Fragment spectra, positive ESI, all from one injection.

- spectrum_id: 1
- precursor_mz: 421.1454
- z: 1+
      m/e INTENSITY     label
   85.028         1
  166.050         5 C8H8NO3+
  194.045         1
  196.060        12 C9H10NO4+
  209.032         9
  224.055       100 C10H10NO5+
  242.066        20 C10H12NO6+
$$$$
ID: Likely formula C16H21NO11 ([M+NH4]+, ion C16H25N2O11+). Estimated probability 0.99. RT = 107 s.
Possible structures for C16H21NO11 [M+NH4]+ (probability): COc1ccc2c(c1OC)OC(OC1OC(CO)C(O)C(O)C1O)C(=O)N2O, p=30%; none of these, p=70%

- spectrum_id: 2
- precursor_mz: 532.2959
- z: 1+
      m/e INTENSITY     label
   87.044         7 C4H7O2+
   89.060         7 C4H9O2+
   89.907         4
  103.039       100 C4H7O3+
  121.086         4
  133.086         4 C6H13O3+
  147.065        15 C6H11O4+
  191.092         8 C8H15O5+
  211.040         4
  235.117         5 C10H19O6+
  288.022         4
  532.295        16 C22H46NO13+ (precursor)
$$$$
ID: Likely formula C22H42O13 ([M+NH4]+, ion C22H46NO13+). Class: Carboxylic acids and derivatives. Estimated probability 0.95. RT = 139 s.
Possible structures for C22H42O13 [M+NH4]+ (probability): COC(=O)CCOCCOCCOCCOCCOCCOCCOCCOCCOCC(=O)O, p=21%; O=CCOCCOCCOCCOCCOCCOCCOCCOCCOCCOCC(=O)O, p=18%; COC(=O)COCCOCCOCCOCCOCCOCCOCCOCCOCC(=O)OC, p=6%; CC(=O)OCCOCCOCCOCCOCCOCCOCCOCCOCCOCC(=O)O, p=6%; none of these, p=49%

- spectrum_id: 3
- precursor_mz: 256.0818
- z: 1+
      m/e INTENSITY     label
  123.044         4 C7H7O2+
  125.060         8 C7H9O2+
  137.047        36 C7H7NO2+•
  152.071         5 C8H10NO2+
  153.043         3
  153.054        20 C8H9O3+
  158.928         4
  168.065         4
  181.037        39 C8H7NO4+•
  196.060       100 C9H10NO4+ (loss of C2H4O2)
  204.934         4
  225.065         3
  232.928        12
  250.940         4
$$$$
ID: Likely formula C11H13NO6 ([M+H]+, ion C11H14NO6+). Estimated probability 0.95. RT = 144 s

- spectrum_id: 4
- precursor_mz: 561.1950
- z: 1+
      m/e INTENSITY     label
   85.970         2
   89.060         3 C4H9O2+
  103.039         4 C4H7O3+
  113.021         3 C3H6NaO3+
  120.891         2
  185.042        13 C6H10NaO5+
  201.037         3 C6H10NaO6+
  232.070        30 C11H13NaO4+•
  270.731         3
  351.105         4 C15H20NaO8+
  407.136         3 C20H23O9+
  561.194       100 C26H34NaO12+ (precursor)
$$$$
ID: Likely formula C26H34O12 ([M+Na]+, ion C26H34NaO12+). Estimated probability 0.94. RT = 146 s

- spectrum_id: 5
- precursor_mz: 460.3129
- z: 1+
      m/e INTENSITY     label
   89.060       100 C4H9O2+
  133.086        62 C6H13O3+
  177.112         8 C8H17O4+
  312.740         6
  318.855         6
  324.337         6
$$$$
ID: Likely formula C20H42O10 ([M+NH4]+, ion C20H46NO10+). Class: Organooxygen compounds. Estimated probability 0.97. RT = 150 s.
Possible structures for C20H42O10 [M+NH4]+ (probability): OCCOCCOCCOCCOCCCCOCCOCCOCCOCCO, p=48%; PEG-10EO, CCOCCOCCOCCOCCOCCOCCOCCOCCOCCO, p=8%; none of these, p=44%

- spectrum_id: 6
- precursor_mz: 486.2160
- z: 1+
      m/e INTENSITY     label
   76.021         5 C2H6NS+
  140.069        10
  178.029         7
  287.146         7 C18H23OS+
  333.152       100 C19H25O3S+
  379.157        57 C20H27O5S+
  422.201        23 C22H32NO5S+ (loss of CH2O2 + H2O)
  450.196        27 C23H32NO6S+ (loss of 2 H2O)
  468.203        53 C23H34NO7S+ (loss of H2O)
$$$$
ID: Tentative composition C23H36NO8S+. Estimated probability 0.51. RT = 151 s

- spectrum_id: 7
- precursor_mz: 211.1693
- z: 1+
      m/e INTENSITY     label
   81.070        15   C6H9+
   86.096        19
   95.085        26  C7H11+
  107.086        19  C8H11+
  109.065        11  C7H9O+
  109.101       100  C8H13+
  119.086        23
  123.080        13 C8H11O+ (loss of C5H12O)
  133.101        20 C10H13+ (loss of C3H10O2)
  135.117        83 C10H15+ (loss of C3H8O2)
  137.096        21 C9H13O+ (loss of C4H10O)
  151.148        16 C11H19+ (loss of C2H4O2)
  175.148        28 C13H19+ (loss of 2 H2O)
  193.159        23 C13H21O+ (loss of H2O)
$$$$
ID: The ion is best explained as C13H23O2+. RT = 163 s

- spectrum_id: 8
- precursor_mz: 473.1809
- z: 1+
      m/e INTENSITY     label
   85.029        30 C4H5O2+
   89.060        11 C4H9O2+
  112.061         6
  125.096        12 C8H13O+
  129.118         6
  137.059       100 C8H9O2+
  145.065        10 C10H9O+
  157.065         9 C11H9O+
  161.060        12 C10H9O2+
  169.065        28 C12H9O+
  202.107        12
  261.091        25 C18H13O2+
  281.117         9 C18H17O3+
  293.118         9 C19H17O3+
$$$$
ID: Composition C25H29O9+; not identified further. Estimated probability 0.95. RT = 169 s

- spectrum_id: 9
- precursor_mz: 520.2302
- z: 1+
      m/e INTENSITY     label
   76.022        13 C2H6NS+
   81.070         5   C6H9+
  116.016         5 C4H6NOS+
  133.101         5 C10H13+
  162.023        23 C5H8NO3S+
  177.127         5 C12H17O+
  179.048        22 C5H11N2O3S+
  195.137        13 C12H19O2+
  212.164         6 C12H22NO2+
  252.141         7 C14H22NOS+
  270.150        28
  288.163        13 C14H26NO3S+
  373.180       100 C17H29N2O5S+
  520.229         5 C22H38N3O9S+ (precursor)
$$$$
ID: Likely formula C22H37N3O9S ([M+H]+, ion C22H38N3O9S+). Class: Carboxylic acids and derivatives. Estimated probability 0.92. RT = 172 s

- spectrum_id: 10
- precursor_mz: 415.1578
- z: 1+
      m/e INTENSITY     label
   78.949         2
   89.060        19 C4H9O2+
  133.086        16 C6H13O3+
  151.966         3
  177.112         4 C8H17O4+
  185.156         2
  199.125         4
  239.126         6 C11H20NaO4+
  306.866         3
  338.403         3
  415.157       100 C17H28NaO10+ (precursor)
$$$$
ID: Likely formula C17H28O10 ([M+Na]+, ion C17H28NaO10+). This ion alone may not settle the call. Estimated probability 0.92. RT = 176 s

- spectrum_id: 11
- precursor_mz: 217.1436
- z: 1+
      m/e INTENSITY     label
   80.948         7
   81.070         7   C6H9+
   85.957         4
   97.101       100  C7H13+
  125.096        43 C8H13O+ (loss of C3H8O3)
  199.133         7 C11H19O3+ (loss of H2O)
$$$$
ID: Composition C11H21O4+; not identified further. Estimated probability 1.00. RT = 176 s

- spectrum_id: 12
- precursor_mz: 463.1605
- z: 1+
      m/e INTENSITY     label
  105.070         5   C8H9+
  133.065         5  C9H9O+
  137.060         8 C8H9O2+
  141.054         2
  161.060       100 C10H9O2+
  213.091         1
  237.055         1
  241.086         2
  269.080        13 C16H13O4+
  301.106        65 C17H17O5+
$$$$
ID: Tentative composition C23H27O10+. Estimated probability 0.87. RT = 181 s

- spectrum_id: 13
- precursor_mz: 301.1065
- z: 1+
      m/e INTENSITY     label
  105.070         8   C8H9+
  115.054         1
  133.065         9  C9H9O+
  137.060        17 C8H9O2+
  151.075         2
  153.055         1
  161.060       100 C10H9O2+
  177.054         1
  203.071         2
  213.091         3
  241.087         4 C15H13O3+ (loss of C2H4O2)
  254.058         1
  269.081        15 C16H13O4+ (loss of CH4O)
  301.105        31 C17H17O5+ (precursor)
$$$$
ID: Level 4: C17H17O5+. Possibly an in-source product of scan 12. RT = 181 s

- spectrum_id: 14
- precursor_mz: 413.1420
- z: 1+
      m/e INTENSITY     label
  166.162         4
  227.053        22 C8H12NaO6+
  271.042        53 C9H12NaO8+
  291.862         5
  369.150        11 C16H26NaO8+ (loss of CO2)
  413.141       100 C17H26NaO10+ (precursor)
$$$$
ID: Likely formula C17H26O10 ([M+Na]+, ion C17H26NaO10+). Estimated probability 0.94. RT = 191 s

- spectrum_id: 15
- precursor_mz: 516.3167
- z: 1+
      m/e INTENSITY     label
   95.085        22  C7H11+
  109.101        31  C8H13+
  119.085        11  C9H11+
  133.101        14 C10H13+
  147.116        11 C11H15+
  159.117        11 C12H15+
  161.133        20 C12H17+
  173.133         9 C13H17+
  177.055         9 C10H9O3+
  187.148        14 C14H19+
  199.149        26 C15H19+
  255.211       100 C19H27+
  273.221        40 C19H29O+
  301.215        72
$$$$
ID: Likely formula C26H42O9 ([M+NH4]+, ion C26H46NO9+). Estimated probability 0.95. RT = 211 s

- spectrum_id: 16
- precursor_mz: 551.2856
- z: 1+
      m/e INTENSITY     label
   81.034        12  C5H5O+
   85.028        38 C4H5O2+
  105.018        12 C3H5O4+
  109.029        24 C6H5O2+
  127.039        51 C6H7O3+
  145.049        11 C6H9O4+
  159.029        14 C6H7O5+
  163.111        14 C11H15O+
  175.112        37 C12H15O+
  231.050        14 C9H11O7+
  267.210        11 C20H27+
  285.220        25
  303.231       100 C20H31O2+
  551.286        20 C29H43O10+ (precursor)
$$$$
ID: Likely formula C29H42O10 ([M+H]+, ion C29H43O10+). Class: Prenol lipids. Estimated probability 0.92. RT = 225 s

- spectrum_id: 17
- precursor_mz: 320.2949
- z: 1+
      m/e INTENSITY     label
   91.054        27   C7H7+
  140.943         2
  228.232        21 C14H30NO+ (loss of C7H8)
  320.295       100 C21H38NO+ (precursor)
$$$$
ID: Composition C21H38NO+; not identified further. Class: Benzene and substituted derivatives. Estimated probability 1.00. RT = 228 s.
Possible structures for C21H38NO [M]+ (probability): benzyl-(2-hydroxydodecyl)-dimethylazanium, CCCCCCCCCCC(O)C[N+](C)(C)Cc1ccccc1, p=30%; benzyl-(11-hydroxydodecyl)-dimethylazanium, CC(O)CCCCCCCCCC[N+](C)(C)Cc1ccccc1, p=6%; none of these, p=64%

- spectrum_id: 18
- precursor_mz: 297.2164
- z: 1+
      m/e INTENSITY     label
   81.070         2
   84.960         2
  123.117         3
  130.135         2
  133.065         3
  178.123         3
  184.226         2
  195.149       100 C11H19N2O+
  232.929         8
  279.206        46 C16H27N2O2+ (loss of H2O)
  297.216         3 C16H29N2O3+ (precursor)
$$$$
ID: Likely formula C16H28N2O3 ([M+H]+, ion C16H29N2O3+). Estimated probability 0.75. RT = 229 s

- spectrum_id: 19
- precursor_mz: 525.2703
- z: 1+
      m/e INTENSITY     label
   81.070        10   C6H9+
   93.070         9   C7H9+
  109.101        11  C8H13+
  119.085         9  C9H11+
  121.101        23  C9H13+
  123.117         9  C9H15+
  133.101        33 C10H13+
  137.096        25 C9H13O+
  151.112        11 C10H15O+
  161.133         9 C12H17+
  175.148        25 C13H19+
  203.143        12 C14H19O+
  259.205        35 C18H27O+
  277.216       100 C18H29O2+
$$$$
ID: Composition C27H41O10+; not identified further. Estimated probability 0.92. RT = 235 s

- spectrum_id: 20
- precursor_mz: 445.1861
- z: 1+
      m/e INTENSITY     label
  111.044         3
  119.086       100  C9H11+
  129.055         3
  133.065        13  C9H9O+
  147.065         7 C6H11O4+
  149.060        12 C9H9O2+
  257.125         3
  320.934         3
$$$$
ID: Composition C24H29O8+; not identified further. Estimated probability 0.99. RT = 240 s

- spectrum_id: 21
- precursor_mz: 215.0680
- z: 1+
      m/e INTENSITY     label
   84.960        16
  118.964         7
  119.846         6
  122.052         6
  132.079         6
  158.928        10
  169.025         8 C9H6NaO2+ (loss of C2H6O)
  176.938        28
  184.050       100 C10H9NaO2+•
  185.057        10 C10H10NaO2+ (loss of CH2O)
  215.068        10 C11H12NaO3+ (precursor)
$$$$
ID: Composition C11H12NaO3+; not identified further. This ion alone may not settle the call. Estimated probability 0.98. RT = 256 s

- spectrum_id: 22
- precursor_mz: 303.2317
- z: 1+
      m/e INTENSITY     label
   93.070         3   C7H9+
   95.085         6  C7H11+
  119.085         4  C9H11+
  121.101         3  C9H13+
  135.117        12 C10H15+
  137.096         8 C9H13O+
  145.101         3 C11H13+
  163.111         3 C11H15O+
  171.116         6 C13H15+
  175.148         4 C13H19+
  185.132         6 C14H17+
  267.210        15 C20H27+ (loss of 2 H2O)
  285.220         8 C20H29O+ (loss of H2O)
  303.231       100 C20H31O2+ (precursor)
$$$$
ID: Composition C20H31O2+; not identified further. Estimated probability 0.99. RT = 272 s

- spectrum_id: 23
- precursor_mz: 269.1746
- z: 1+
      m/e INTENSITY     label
  107.085         9  C8H11+
  109.101        19  C8H13+
  135.080        12 C9H11O+
  137.096         8 C9H13O+
  139.075        10 C8H11O2+
  149.133        11 C11H17+
  151.148         9 C11H19+
  167.144         9 C11H19O+
  187.116         9
  191.143         5 C13H19O+ (loss of C2H6O3)
  193.158         8 C13H21O+ (loss of C2H4O3)
  195.138       100 C12H19O2+ (loss of C3H6O2)
  251.200         5
  269.174        15 C15H25O4+ (precursor)
$$$$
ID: Likely formula C15H24O4 ([M+H]+, ion C15H25O4+). Estimated probability 0.90. RT = 295 s

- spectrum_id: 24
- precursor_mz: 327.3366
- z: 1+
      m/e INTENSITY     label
   95.085         7  C7H11+
  121.101        10  C9H13+
  134.096         5
  148.112         3
  149.096         8
  166.123         6
  167.107         6
  176.107        11
  194.117        59
  212.128        14
  239.237         5 C16H31O+ (loss of C4H12N2)
  268.190        15
  310.310       100 C20H40NO+ (loss of NH3)
  327.337        64 C20H43N2O+ (precursor)
$$$$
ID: Likely formula C20H42N2O ([M+H]+, ion C20H43N2O+). Class: Fatty Acyls. Estimated probability 0.91. RT = 307 s

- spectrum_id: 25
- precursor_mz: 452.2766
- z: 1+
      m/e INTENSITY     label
   81.070        19   C6H9+
   83.086         7  C6H11+
   93.070         6   C7H9+
   95.086        21  C7H11+
   97.101         6  C7H13+
   98.984        16  H4O4P+
  109.101        12  C8H13+
  119.085         6  C9H11+
  123.117         6  C9H15+
  155.010        20 C3H8O5P+
  173.021         5 C3H10O6P+
  245.227         7 C18H29+
  263.237        16 C18H31O+
  337.273       100
$$$$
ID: Composition C21H43NO7P+; not identified further. Class: Glycerophospholipids. Estimated probability 0.99. RT = 312 s

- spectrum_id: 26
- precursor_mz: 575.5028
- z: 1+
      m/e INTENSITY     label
   79.054         7   C6H7+
   81.070        53   C6H9+
   83.086        16  C6H11+
   85.101        14  C6H13+
   93.070        11   C7H9+
   95.085        54  C7H11+
   97.101        11  C7H13+
  107.085         9  C8H11+
  109.101        27  C8H13+
  121.101         9  C9H13+
  123.117        15  C9H15+
  133.101         7 C10H13+
  263.238         7 C18H31O+
  575.504       100 C37H67O4+ (precursor)
$$$$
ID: Precursor ion composition C37H67O4+; no structure assigned. RT = 320 s

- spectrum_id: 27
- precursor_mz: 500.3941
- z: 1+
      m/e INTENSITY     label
   81.070         3
  118.002         2
  131.085         5 C10H11+
  137.059         9 C8H9O2+
  167.106         4 C10H15O2+
  177.091        11 C11H13O2+
  192.137         2
  195.101        21 C11H15O3+
  205.086         4 C12H13O3+
  223.097        82 C12H15O4+
  241.107       100 C12H17O5+
  272.255         2
$$$$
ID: Level 4: C28H54NO6+. RT = 351 s

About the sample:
Species: Zea mays, Bacillus subtilis
Mass spectrometer: Q-Exactive
Preparation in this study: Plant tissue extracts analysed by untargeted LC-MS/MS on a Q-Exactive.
Sample metadata: time: time point T4; material: root
Data set: Corn Time Laps II
